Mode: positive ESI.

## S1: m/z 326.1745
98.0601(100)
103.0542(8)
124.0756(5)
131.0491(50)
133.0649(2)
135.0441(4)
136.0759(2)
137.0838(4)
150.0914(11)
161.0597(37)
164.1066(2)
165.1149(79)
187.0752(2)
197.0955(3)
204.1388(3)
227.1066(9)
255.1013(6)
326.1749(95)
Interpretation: The ion is C20H24NO3+. Class: Benzodioxoles. Retention time: 286 s.
Peak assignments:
- m/z 98.0601 C5H8NO+
- m/z 103.0542 C8H7+
- m/z 124.0756 C7H10NO+
- m/z 131.0491 C9H7O+
- m/z 135.0441 C8H7O2+
- m/z 150.0914 C9H12NO+
- m/z 161.0597 C10H9O2+
- m/z 165.1149 C10H15NO+•
- m/z 227.1066 C15H15O2+ (C5H9NO lost)
- m/z 255.1013 C16H15O3+ (C4H9N lost)
- m/z 326.1749 C20H24NO3+ precursor

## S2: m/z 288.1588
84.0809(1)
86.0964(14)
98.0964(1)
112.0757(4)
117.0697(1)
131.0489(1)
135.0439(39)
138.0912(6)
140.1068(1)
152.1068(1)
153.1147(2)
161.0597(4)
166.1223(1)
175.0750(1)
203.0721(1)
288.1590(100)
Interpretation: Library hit: Piperanine; C17H21NO3; [M+H]+; O=C(C=CCCc1ccc2c(c1)OCO2)N1CCCCC1. Retention time: 252 s.
Peak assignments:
- m/z 84.0809 C5H10N+ tetrahydropyridinium (piperidine type)
- m/z 86.0964 C5H12N+
- m/z 98.0964 C6H12N+
- m/z 112.0757 C6H10NO+
- m/z 117.0697 C9H9+
- m/z 131.0489 C9H7O+
- m/z 135.0439 C8H7O2+ methylenedioxybenzyl or methoxybenzoyl
- m/z 138.0912 C8H12NO+
- m/z 140.1068 C8H14NO+
- m/z 152.1068 C9H14NO+
- m/z 161.0597 C10H9O2+
- m/z 166.1223 C10H16NO+
- m/z 175.0750 C11H11O2+
- m/z 288.1590 C17H22NO3+ precursor

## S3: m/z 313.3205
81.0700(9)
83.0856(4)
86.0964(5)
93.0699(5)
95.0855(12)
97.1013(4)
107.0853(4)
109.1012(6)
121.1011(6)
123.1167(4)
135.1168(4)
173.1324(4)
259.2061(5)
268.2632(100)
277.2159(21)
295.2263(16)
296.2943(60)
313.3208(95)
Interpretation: The ion is C19H41N2O+. Retention time: 277 s.
Peak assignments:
- m/z 81.0700 C6H9+
- m/z 86.0964 C5H12N+
- m/z 93.0699 C7H9+
- m/z 95.0855 C7H11+
- m/z 107.0853 C8H11+
- m/z 109.1012 C8H13+
- m/z 121.1011 C9H13+
- m/z 135.1168 C10H15+
- m/z 268.2632 C17H34NO+ (C2H7N lost)
- m/z 296.2943 C19H38NO+ (NH3 lost)
- m/z 313.3208 C19H41N2O+ precursor

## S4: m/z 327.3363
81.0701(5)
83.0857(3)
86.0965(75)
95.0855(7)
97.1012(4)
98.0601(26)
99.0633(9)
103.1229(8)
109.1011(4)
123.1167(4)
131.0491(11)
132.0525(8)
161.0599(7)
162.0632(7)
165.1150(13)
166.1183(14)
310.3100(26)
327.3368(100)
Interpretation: [M+H]+ of C20H42N2O; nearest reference CCCCCCCCCCCCCCC(=O)NCCCCCN, or a close isomer. Branching and double-bond position are not determined by this spectrum. Retention time: 285 s.
Peak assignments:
- m/z 81.0701 C6H9+
- m/z 83.0857 C6H11+
- m/z 86.0965 C5H12N+
- m/z 95.0855 C7H11+
- m/z 97.1012 C7H13+
- m/z 103.1229 C5H15N2+
- m/z 109.1011 C8H13+
- m/z 123.1167 C9H15+
- m/z 310.3100 C20H40NO+ (NH3 lost)
- m/z 327.3368 C20H43N2O+ precursor

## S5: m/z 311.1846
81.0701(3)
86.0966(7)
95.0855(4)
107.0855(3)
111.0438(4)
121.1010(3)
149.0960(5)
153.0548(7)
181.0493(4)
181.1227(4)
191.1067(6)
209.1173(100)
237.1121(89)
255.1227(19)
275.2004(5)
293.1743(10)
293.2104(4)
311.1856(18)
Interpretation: Tentative composition C17H27O5+. Retention time: 253 s.
Peak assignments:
- m/z 95.0855 C7H11+
- m/z 149.0960 C10H13O+
- m/z 153.0548 C8H9O3+
- m/z 191.1067 C12H15O2+
- m/z 209.1173 C12H17O3+
- m/z 237.1121 C13H17O4+ (C4H10O lost)
- m/z 255.1227 C13H19O5+ (C4H8 lost)
- m/z 293.1743 C17H25O4+ (H2O lost)
- m/z 311.1856 C17H27O5+ precursor

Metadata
Source: Homo sapiens
Acquired on: Q Exactive
Extract: methanol-water (1:1)
Method: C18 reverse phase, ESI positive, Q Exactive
Clinical group: no disease reported
Material: tooth powder
Title: phase2 1000 teeth
